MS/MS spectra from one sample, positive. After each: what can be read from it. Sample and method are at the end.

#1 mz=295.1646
strong (>30%): 136.0749 [C8H10NO+]
medium (5-30%): 119.0485 [C8H7O+] 91.0532 [C7H7+] 137.0783 107.0479 120.0492 162.0539
weak (<5%): 118.0640 178.0857 120.0825 123.0494 121.0656 165.0618 130.0806
Annotation: [M+H]+ of C15H22N2O4. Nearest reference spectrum H-Tyr-Leu-OH, CC(C)CC(NC(=O)C(N)Cc1ccc(O)cc1)C(=O)O; the fit is partial, so an isomer is as likely. Could also be H-Tyr-Ile-OH (CCC(C)C(NC(=O)C(N)Cc1ccc(O)cc1)C(=O)O). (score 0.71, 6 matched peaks). Observed at 140 s.

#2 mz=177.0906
strong (>30%): 107.0492 [C7H7O+ (C4H6O lost)] 133.0645 [C9H9O+ (C2H4O lost)] 105.0702 [C8H9+ (C3H4O2 lost)] 144.0574 [C10H8O+•]
medium (5-30%): 141.0665 108.0531 131.0481 [C9H7O+ (C2H6O lost)] 103.0541 [C8H7+ (C3H6O2 lost)] 177.0926 169.0791 149.0941 116.0573 145.0604 115.0546 [C9H7+ (C2H6O2 lost)]
Annotation: The ion is C11H13O2+. Observed at 298 s.
Chance of each structure: 5-(4-hydroxyphenyl) valeric acid, O=C(O)CCCCc1ccc(O)cc1 as [M+H-H2O]+: 0.04; 5-(3-hydroxyphenyl)pentanoic Acid, O=C(O)CCCCc1cccc(O)c1 as [M+H-H2O]+: 0.04; 2-hydroxy-6,7,8,9-tetrahydrobenzo[7]annulen-5-one, O=C1CCCCc2cc(O)ccc21 as [M+H]+: 0.03; something else: 0.89

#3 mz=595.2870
strong (>30%): 136.0758 [C8H10NO+] 157.0959 [C7H13N2O2+] 228.1336 [C10H18N3O3+] 188.0704 [C11H10NO2+] 207.1120 [C11H15N2O2+] 129.1010 [C6H13N2O+] 368.1609
medium (5-30%): 205.0962 [C11H13N2O2+] 363.2017 [C18H27N4O4+] 120.0798 [C8H10N+] 189.0713 369.1622 183.1127 [C9H15N2O2+] 235.1073 [C12H15N2O3+]
Annotation: C30H39N6O7+; most likely C30H38N6O7 as [M+H]+. No structure assigned. Likely class: Polypeptides. Observed at 257 s.

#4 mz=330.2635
strong (>30%): 330.2621 [C18H36NO4+ (precursor)] 312.2528 [C18H34NO3+ (H2O lost)] 250.2522 [C17H32N+ (CH4O4 lost)] 268.2605
medium (5-30%): 252.2304 [C16H30NO+ (C2H6O3 lost)] 294.2419 [C18H32NO2+ (2 H2O lost)] 313.2550 276.2308 [C18H30NO+ (3 H2O lost)] 270.2404 [C16H32NO2+ (C2H4O2 lost)] 251.2551 120.0810 [C8H10N+] 95.0853 [C7H11+] 107.0880 159.0900
Annotation: C18H36NO4+; most likely C18H35NO4 as [M+H]+. No structure assigned. Observed at 265 s.
Chance of each structure for C18H35NO4 [M+H]+: CC1NC(CCCCCCCCCC(O)CC(=O)O)CCC1O: 0.17; CC(O)C1CCC(CCCCCCCCCC(O)CC(=O)O)N1: 0.03; something else: 0.80

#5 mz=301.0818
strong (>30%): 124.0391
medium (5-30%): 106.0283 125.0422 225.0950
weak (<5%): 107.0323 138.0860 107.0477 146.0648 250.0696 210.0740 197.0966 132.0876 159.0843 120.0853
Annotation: Unassigned. Observed at 286 s.

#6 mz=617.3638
strong (>30%): 244.1293 [C10H18N3O4+] 233.1633 [C14H21N2O+]
medium (5-30%): 147.0768 [C5H11N2O3+] 261.1585 [C15H21N2O2+] 120.0796 [C8H10N+] 245.1261 229.1584 [C16H21O+] 227.1702 540.0078 180.1009 [C10H14NO2+] 211.1400 [C6H19N4O4+] 130.0517 227.1003 357.2072 [C11H29N6O7+]
Annotation: C31H49N6O7+; most likely C31H48N6O7 as [M+H]+. No structure assigned. Likely class: Polypeptides. Observed at 261 s.

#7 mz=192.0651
strong (>30%): 146.0597 [C9H8NO+ (CH2O2 lost)] 128.0493 [C9H6N+ (CH2O2 + H2O lost)]
medium (5-30%): 132.0435 [C8H6NO+ from *C1C(O)=Nc2ccccc21] 147.0628 129.0506 118.0646 [C8H8N+ (C2H2O3 lost)] 104.0498 [C7H6N+ (C3H4O3 lost)]
weak (<5%): 117.0573 101.0385 [C8H5+ (C2H5NO3 lost)]
Annotation: C10H9NO3, seen as [M+H]+. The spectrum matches (2-oxo-2,3-dihydro-1H-indol-3-yl)acetic acid, c1cccc2c1C(CC(=O)O)C(O)=N2 (MSI level 2). (Indoles and derivatives). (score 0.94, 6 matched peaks). Observed at 175 s.

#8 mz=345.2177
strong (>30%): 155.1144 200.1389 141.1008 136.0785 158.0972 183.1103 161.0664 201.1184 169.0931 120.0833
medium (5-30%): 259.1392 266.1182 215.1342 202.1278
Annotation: Unassigned. Observed at 128 s.

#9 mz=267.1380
strong (>30%): 107.0493 [C7H7O+] 133.0641 [C9H9O+] 147.0802 [C10H11O+] 159.0807 [C11H11O+]
medium (5-30%): 145.0655 121.0636 [C8H9O+] 144.0562 [C10H8O+•] 105.0709 119.0855 [C9H11+] 131.0842 [C10H11+] 134.0674 117.0700 [C9H9+] 108.0511 141.0682
Annotation: The ion is C18H19O2+. Observed at 306 s.

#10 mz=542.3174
strong (>30%): 229.1541 [C11H21N2O3+]
medium (5-30%): 173.0906 201.0871 [C8H13N2O4+] 230.1574 129.1031 155.0836 215.1382 [C10H19N2O3+] 183.1444 186.1231 [C8H16N3O2+] 187.1433 [C9H19N2O2+] 231.1589 159.0908 [C10H11N2+] 211.1418 183.0752 [C8H11N2O3+]
Annotation: C25H44N5O8+; most likely C25H43N5O8 as [M+H]+. No structure assigned. Likely class: Polypeptides. Observed at 247 s.

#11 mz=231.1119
strong (>30%): 158.0957 [C11H12N+ (C2H3NO2 lost)] 143.0718 [C10H9N+•] 168.0793 [C12H10N+ (CH5NO2 lost)]
medium (5-30%): 144.0799 [C10H10N+ (C3H5NO2 lost)] 130.0642 [C9H8N+] 154.0616 167.0722 [C12H9N+•] 157.0863 156.0801 [C11H10N+ (C2H5NO2 lost)] 118.0632 120.0860 169.0824 146.0590 [C9H8NO+ (C4H7NO lost)] 128.0537
Annotation: Tentative: Tetrahydroharman-3-carboxylic acid (C13H14N2O2, [M+H]+), CC1NC(C(=O)O)Cc2c1[nH]c1ccccc21, or a close isomer. Compound class: Alkaloids and derivatives / Harmala alkaloids. Observed at 130 s.

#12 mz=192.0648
strong (>30%): 146.0600 [C9H8NO+ (CH2O2 lost)] 128.0494 [C9H6N+ (CH2O2 + H2O lost)]
medium (5-30%): 132.0445 [C8H6NO+ from *C1C(O)=Nc2ccccc21] 147.0623 129.0510 118.0639 [C8H8N+ (C2H2O3 lost)]
weak (<5%): 104.0492 [C7H6N+ (C3H4O3 lost)] 101.0390 [C8H5+ (C2H5NO3 lost)]
Annotation: (2-oxo-2,3-dihydro-1H-indol-3-yl)acetic acid, C10H9NO3, [M+H]+, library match (level 2). SMILES c1cccc2c1C(CC(=O)O)C(O)=N2. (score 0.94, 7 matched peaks). Observed at 177 s.

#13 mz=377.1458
strong (>30%): 243.0876 [C12H11N4O2+]
medium (5-30%): 377.1451 [C17H21N4O6+ (precursor)] 172.0864 [C10H10N3+] 216.0758 244.0892 198.0668 200.0812 [C11H10N3O+] 120.0808
weak (<5%): 359.1335 [C17H19N4O5+ (H2O lost)] 129.1000 215.1384 217.0811 145.0784 173.0875
Annotation: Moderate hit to Riboflavin, Cc1cc2nc3c(=O)[nH]c(=O)nc-3n(CC(O)C(O)C(O)CO)c2cc1C; C17H20N4O6 as [M+H]+. The formula is firmer than the structure. Belongs to Pteridines and derivatives. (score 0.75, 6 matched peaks). Observed at 193 s.

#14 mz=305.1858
strong (>30%): 180.1017 [C10H14NO2+]
medium (5-30%): 138.0903 [C8H12NO+] 166.0860 [C9H12NO2+] 181.1050 124.0754 [C7H10NO+] 108.0814 [C7H10N+] 245.1648 [C15H21N2O+ (C2H4O2 lost)] 120.0797 [C8H10N+] 121.0893 162.0893 217.1686 [C14H21N2+ (C3H4O3 lost)]
weak (<5%): 200.1402 145.1001 [C11H13+] 168.1053
Annotation: The ion is C17H25N2O3+. Observed at 278 s.

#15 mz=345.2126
strong (>30%): 200.1385 [C9H18N3O2+] 141.1010 [C7H13N2O+] 201.1213 155.1177 [C8H15N2O+] 186.1228 [C8H16N3O2+] 138.0882 169.0977 142.0838 127.0860 [C6H11N2O+] 187.1107 [C13H15O+] 152.0734 118.0863 [C5H12NO2+] 202.1213 [C13H16NO+]
medium (5-30%): 98.0216
Annotation: C15H29N4O5+; most likely C15H28N4O5 as [M+H]+. No structure assigned. Observed at 150 s.

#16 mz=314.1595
strong (>30%): 133.0649 [C9H9O+] 107.0490 [C7H7O+] 145.0638 [C10H9O+] 179.0703 [C10H11O3+] 161.0599 [C10H9O2+] 187.0752 [C12H11O2+] 239.1085 196.1344 159.0800 [C11H11O+] 263.1057 126.0910 [C7H12NO+]
medium (5-30%): 208.1356 236.1242 157.0955
Annotation: The ion is C15H24NO6+. Observed at 268 s.

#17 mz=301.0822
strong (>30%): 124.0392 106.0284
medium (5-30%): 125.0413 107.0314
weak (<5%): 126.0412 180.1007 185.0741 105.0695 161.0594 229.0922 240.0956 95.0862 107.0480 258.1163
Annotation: Unknown. Observed at 274 s.

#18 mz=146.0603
strong (>30%): 128.0495 [C9H6N+ (H2O lost)]
medium (5-30%): 146.0600 [C9H8NO+ (precursor)] 129.0488 101.0382 [C8H5+ (CH3NO lost)]
weak (<5%): 119.0489 127.0424 102.0362 130.0432
Annotation: The ion is C9H8NO+. Likely class: Isoquinolines and derivatives. Observed at 202 s.

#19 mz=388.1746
strong (>30%): 177.0534 [C10H9O3+] 133.0640 [C9H9O+] 313.1066 [C18H17O5+ (C3H9NO lost)] 205.0490 [C11H9O4+] 271.0970 [C16H15O4+]
medium (5-30%): 297.1110 [C18H17O4+ (C3H9NO2 lost)] 178.0585 355.1166 163.0379 [C9H7O3+] 298.1239 250.1044 193.0484 [C10H9O4+] 238.1069 [C12H16NO4+] 281.0786
Annotation: The ion is C21H26NO6+. Observed at 295 s.

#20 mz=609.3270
strong (>30%): 466.2335 359.1591 [C19H23N2O5+] 467.2384 [C26H33N3O5+•] 468.2445 591.3173 [C33H43N4O6+ (H2O lost)]
medium (5-30%): 343.1648 [C19H23N2O4+] 360.1619 485.2528 [C28H37O7+] 592.3184 344.1707 [C16H26NO7+] 469.2516 299.1349 [C12H19N4O5+] 484.2404 [C26H34N3O6+] 438.1998 [C24H28N3O5+]
Annotation: C33H45N4O7+; most likely C33H44N4O7 as [M+H]+. No structure assigned. Likely class: Tetrapyrroles and derivatives. Observed at 302 s.

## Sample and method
Organisms in the study include: Homo sapiens, Rattus norvegicus
Instrument: maXis
Preparation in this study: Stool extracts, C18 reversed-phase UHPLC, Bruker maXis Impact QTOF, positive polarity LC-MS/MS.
Material: stool
Method: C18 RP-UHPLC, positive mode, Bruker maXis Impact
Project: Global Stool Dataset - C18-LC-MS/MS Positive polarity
Tags: Stool
Accession: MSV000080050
